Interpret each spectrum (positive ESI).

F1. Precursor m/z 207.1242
strong (>30%): 165.114 [C8H13N4+ (C2H2O lost)] 166.098 [C8H12N3O+ (C2H3N lost)] 207.124 [precursor]
medium (5-30%): 83.061 [C4H7N2+ (C6H8N2O lost)] 124.087 [C6H10N3+ (C4H5NO lost)] 148.087 [C8H10N3+ (C2H5NO lost)] 149.071 [C8H9N2O+ (C2H6N2 lost)] 166.117
weak (<5%): 84.044 [C4H6NO+ (C6H9N3 lost)] 115.964
-> Ion formula C10H15N4O+; adduct and structure open. It comes off at 326 s.

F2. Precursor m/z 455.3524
strong (>30%): 81.070 [C6H9+] 95.086 [C7H11+] 109.101 [C8H13+] 121.101 183.102 [C10H15O3+] 231.138 [C15H19O2+] 237.149 [C14H21O3+] 437.341 [C30H45O2+ (H2O lost)] 455.353 [precursor]
medium (5-30%): 438.344
-> Likely formula C30H46O3 ([M+H]+, ion C30H47O3+). It comes off at 328 s.

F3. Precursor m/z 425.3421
strong (>30%): 425.341 [precursor]
medium (5-30%): 57.070 [C4H9+] 69.070 [C5H9+] 81.070 [C6H9+] 95.085 [C7H11+] 109.101 [C8H13+] 133.101 [C10H13+] 173.096 [C12H13O+] 267.173 [C19H23O+ (C10H22O lost)] 407.331 [C29H43O+ (H2O lost)]
-> Best ion formula, uncertain: C29H45O2+. It comes off at 331 s.

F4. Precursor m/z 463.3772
strong (>30%): 57.070 [C4H9+] 71.086 [C5H11+] 95.086 [C7H11+] 381.352 [C28H45+ (CH6O4 lost)] 399.360 [C28H47O+ (CH2O2 + H2O lost)] 427.357 [C29H47O2+ (2 H2O lost)]
medium (5-30%): 69.070 [C5H9+] 85.101 [C6H13+] 227.179 [C17H23+] 241.195 [C18H25+]
-> Likely formula C29H50O4 ([M+H]+, ion C29H51O4+). It comes off at 336 s.
Structure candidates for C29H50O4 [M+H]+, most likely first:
  CCC(CCC(C)C1CCC2C3COC(=O)C4CC(O)C(O)CC4(C)C3CCC12C)C(C)C (6%)
  CC(C)C(C)C(C)CC(C)(O)C1=CCC2C3CC(O)C4(O)CC(O)CCC4(C)C3CCC12C (4%)
  not listed (90%)

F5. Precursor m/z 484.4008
strong (>30%): 85.065 [C5H9O+] 99.044 [C5H7O2+] 101.060 [C5H9O2+] 113.060 [C6H9O2+] 133.101 [C10H13+] 175.112 [C12H15O+] 193.122 [C12H17O2+] 211.133 [C12H19O3+]
medium (5-30%): 129.055 [C6H9O3+] 147.117 [C11H15+]
-> Likely formula C28H50O5 ([M+NH4]+, ion C28H54NO5+). It comes off at 339 s.

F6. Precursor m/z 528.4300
strong (>30%): 81.070 [C6H9+] 101.060 [C5H9O2+] 167.107 [C10H15O2+] 191.107 [C12H15O2+] 209.117 [C12H17O3+]
medium (5-30%): 83.049 [C5H7O+] 99.044 [C5H7O2+] 129.055 [C6H9O3+] 149.096 [C10H13O+] 227.128 [C12H19O4+]
-> Likely formula C30H54O6 ([M+NH4]+, ion C30H58NO6+). It comes off at 339 s.

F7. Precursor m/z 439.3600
strong (>30%): 57.070 [C4H9+] 81.070 [C6H9+] 87.044 [C4H7O2+] 89.060 95.086 [C7H11+] 133.086 239.149 439.358 [precursor]
medium (5-30%): 71.086 [C5H11+] 139.039
-> Ion formula C30H47O2+; adduct and structure open. It comes off at 341 s.

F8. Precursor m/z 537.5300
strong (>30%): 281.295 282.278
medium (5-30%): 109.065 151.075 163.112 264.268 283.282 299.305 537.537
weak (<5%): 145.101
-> No confident match or formula. It comes off at 345 s.

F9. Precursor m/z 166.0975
strong (>30%): 124.087 [C6H10N3+ (C2H2O lost)] 166.098 [precursor]
medium (5-30%): 84.045 [C4H6NO+ (C4H6N2 lost)] 85.065 [C5H9O+ (C3H3N3 lost)] 125.071 [C6H9N2O+ (C2H3N lost)] 125.082 125.091 126.066 [C5H8N3O+ (C3H4 lost)] 148.087 [C8H10N3+ (H2O lost)] 149.071 [C8H9N2O+ (NH3 lost)]
-> Ion formula C8H12N3O+; adduct and structure open. It comes off at 346 s.

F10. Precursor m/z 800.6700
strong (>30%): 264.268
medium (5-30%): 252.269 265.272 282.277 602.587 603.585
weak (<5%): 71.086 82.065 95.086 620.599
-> No annotation. It comes off at 347 s.

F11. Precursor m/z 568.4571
strong (>30%): 167.107 [C10H15O2+] 195.102 [C11H15O3+] 295.190 [C17H27O4+]
medium (5-30%): 125.096 [C8H13O+] 133.101 [C10H13+] 149.096 [C10H13O+] 151.112 [C10H15O+] 153.091 [C9H13O2+] 183.102 [C10H15O3+] 277.180 [C17H25O3+]
-> Likely formula C33H58O6 ([M+NH4]+, ion C33H62NO6+). It comes off at 351 s.

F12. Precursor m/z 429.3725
strong (>30%): 429.373 [precursor]
medium (5-30%): 57.070 [C4H9+] 69.070 [C5H9+] 71.086 [C5H11+] 81.070 [C6H9+] 95.086 [C7H11+] 107.086 [C8H11+] 109.101 [C8H13+] 175.112 [C12H15O+] 411.362 [C29H47O+ (H2O lost)]
-> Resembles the [M+H-H2O]+ spectrum of cholestan-6-oxo-3,5-diol (LMST01010126) (CC(C)CCCC(C)C1CCC2C3CC(=O)C4(O)CC(O)CCC4(C)C3CCC12C, m/z 401.3414); the precursor differs by +C2H4. That gives C29H49O2+. The scaffold is a hypothesis. It comes off at 353 s.

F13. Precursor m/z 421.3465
strong (>30%): 217.159 [C15H21O+]
medium (5-30%): 95.086 [C7H11+] 109.101 [C8H13+] 121.101 159.117 [C12H15+] 173.133 [C13H17+] 175.148 [C13H19+] 191.179 [C14H23+] 218.162 421.347 [precursor]
-> Ion formula C30H45O+; adduct and structure open. It comes off at 355 s.

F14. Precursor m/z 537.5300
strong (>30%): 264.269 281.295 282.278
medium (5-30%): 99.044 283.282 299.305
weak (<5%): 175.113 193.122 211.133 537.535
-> No annotation. It comes off at 355 s.

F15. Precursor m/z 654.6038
strong (>30%): 60.045 [C2H6NO+] 262.252 [C18H32N+] 280.263 [C18H34NO+] 636.591 [C40H78NO4+ (H2O lost)]
medium (5-30%): 81.070 [C6H9+] 95.086 [C7H11+] 119.086 [C9H11+] 282.278 [C18H36NO+] 298.274 [C18H36NO2+] 637.592
-> Ion formula C40H80NO5+; adduct and structure open. It comes off at 356 s.

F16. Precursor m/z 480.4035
strong (>30%): 111.044 [C6H7O2+] 133.101 [C10H13+] 161.097 [C11H13O+] 179.107 [C11H15O2+]
medium (5-30%): 93.070 [C7H9+] 97.028 [C5H5O2+] 107.086 [C8H11+] 112.047 121.101 135.117 [C10H15+]
-> Likely formula C29H50O4 ([M+NH4]+, ion C29H54NO4+). It comes off at 360 s.

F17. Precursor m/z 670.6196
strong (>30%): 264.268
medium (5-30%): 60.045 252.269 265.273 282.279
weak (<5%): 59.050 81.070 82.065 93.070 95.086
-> No confident match or formula. It comes off at 361 s.

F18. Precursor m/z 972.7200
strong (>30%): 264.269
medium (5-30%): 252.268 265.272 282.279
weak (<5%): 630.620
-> No confident match or formula. It comes off at 365 s.

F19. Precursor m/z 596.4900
strong (>30%): 167.107 [C10H15O2+] 183.102 [C10H15O3+] 195.102 [C11H15O3+] 277.180 [C17H25O3+] 295.190 [C17H27O4+]
medium (5-30%): 133.101 [C10H13+] 149.096 [C10H13O+] 151.112 [C10H15O+] 153.091 [C9H13O2+] 213.112 [C11H17O4+]
-> Likely formula C35H62O6 ([M+NH4]+, ion C35H66NO6+). It comes off at 366 s.

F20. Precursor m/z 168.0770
strong (>30%): 125.082 126.066 [C5H8N3O+ (C2H2O lost)] 150.066 [C7H8N3O+ (H2O lost)] 168.077 [precursor]
medium (5-30%): 85.040 [C3H5N2O+ (C4H5NO lost)] 102.956 125.972 127.050 [C5H7N2O2+ (C2H3N lost)] 127.062 127.968
-> Likely formula C7H9N3O2 ([M+H]+, ion C7H10N3O2+). It comes off at 368 s.
Structure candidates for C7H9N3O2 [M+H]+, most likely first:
  N-(6-methoxypyrimidin-4-yl)acetamide, COc1cc(NC(C)=O)ncn1 (6%)
  CC(=O)c1c(N)nc(C)[nH]c1=O (in silico) (4%)
  N-(2-methyl-6-oxo-1H-pyrimidin-4-yl)acetamide, CC(=O)Nc1cc(=O)[nH]c(C)n1 (in silico) (3%)
  not listed (87%)

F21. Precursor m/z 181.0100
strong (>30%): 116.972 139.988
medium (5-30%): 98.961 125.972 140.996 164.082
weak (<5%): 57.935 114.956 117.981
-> No annotation. It comes off at 368 s.

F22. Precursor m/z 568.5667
strong (>30%): 60.045 266.284 [C18H36N+] 284.294 [C18H38NO+] 550.556 [C36H72NO2+ (H2O lost)] 551.559
medium (5-30%): 67.055 81.070 95.086 [C7H11+] 285.298 302.305 [C18H40NO2+]
-> Tentative: Cer 36:0;O2 (C36H73NO3, [M+H]+). It comes off at 370 s.

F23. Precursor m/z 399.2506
strong (>30%): 57.070 [C4H9+ (*CCCC)] 101.096 [C6H13O+ (*CCOCCCC)] 199.073 [C6H16O5P+]
medium (5-30%): 55.055 [C4H7+] 73.029 [C3H5O2+] 83.086 [C6H11+] 96.881 98.984 [H4O4P+] 143.011 [C2H8O5P+] 299.161 [C12H28O6P+ (*OP(=O)(OCCOCCCC)OCCOCCCC)]
-> Best structure, with high confidence: Tri(butoxyethyl)phosphate, CCCCOCCOP(=O)(OCCOCCCC)OCCOCCCC (C18H39O7P, [M+H]+). It comes off at 371 s.
Structure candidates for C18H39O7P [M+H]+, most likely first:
  Tri(butoxyethyl)phosphate, CCCCOCCOP(=O)(OCCOCCCC)OCCOCCCC (96%)
  not listed (4%)

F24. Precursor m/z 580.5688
strong (>30%): 236.237 [C16H30N+] 250.253 [C17H32N+] 264.268 [C18H34N+]
medium (5-30%): 82.065 [C5H8N+] 237.241 238.253 [C16H32N+] 251.256 265.272 268.263 [C17H34NO+] 282.279 [C18H36NO+]
-> Lipid: Cer 37:1;O2 (C37H73NO3, [M+H]+). It comes off at 374 s.

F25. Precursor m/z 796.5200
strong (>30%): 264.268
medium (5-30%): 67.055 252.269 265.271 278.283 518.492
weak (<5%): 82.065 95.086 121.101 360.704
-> No annotation. It comes off at 384 s.

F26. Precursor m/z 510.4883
strong (>30%): 236.237 [C16H30N+] 264.268 [C18H34N+]
medium (5-30%): 89.060 224.238 [C15H30N+] 237.241 252.268 [C17H34N+] 254.248 [C16H32NO+] 265.272 282.278 [C18H36NO+] 492.477 [C32H62NO2+ (H2O lost)]
-> Lipid: Cer 32:1;O2 (C32H63NO3, [M+H]+). It comes off at 385 s.

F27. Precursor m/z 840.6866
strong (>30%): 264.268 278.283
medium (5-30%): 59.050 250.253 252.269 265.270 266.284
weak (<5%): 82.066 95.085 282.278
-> No confident match or formula. It comes off at 390 s.

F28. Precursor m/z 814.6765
strong (>30%): 264.268 [C18H34N+]
medium (5-30%): 250.253 [C17H32N+] 252.269 [C17H34N+] 265.272 282.279 [C18H36NO+] 616.604 [C41H78NO2+ (C6H14O7 lost)]
weak (<5%): 56.050 81.070 617.605 634.613
-> [M+H]+ of HexCer 41:1;O3, C47H91NO9. It comes off at 395 s.

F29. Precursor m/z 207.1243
strong (>30%): 165.114 [C8H13N4+ (C2H2O lost)]
medium (5-30%): 83.061 [C4H7N2+ (C6H8N2O lost)] 115.964 124.087 [C6H10N3+ (C4H5NO lost)] 148.087 [C8H10N3+ (C2H5NO lost)] 149.071 [C8H9N2O+ (C2H6N2 lost)] 166.098 [C8H12N3O+ (C2H3N lost)] 166.117 190.097 [C10H12N3O+ (NH3 lost)] 207.125 [precursor]
-> Likely formula C10H14N4O ([M+H]+, ion C10H15N4O+). It comes off at 403 s.

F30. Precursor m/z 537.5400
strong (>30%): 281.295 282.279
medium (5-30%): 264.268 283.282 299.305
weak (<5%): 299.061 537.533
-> No confident match or formula. It comes off at 409 s.

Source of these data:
Species: Homo sapiens
Instrument: Q Exactive
Sample: method: C18 reverse phase, positive ESI, Q Exactive; material: feces; time: day 7; extract: ethanol-water (9:1)
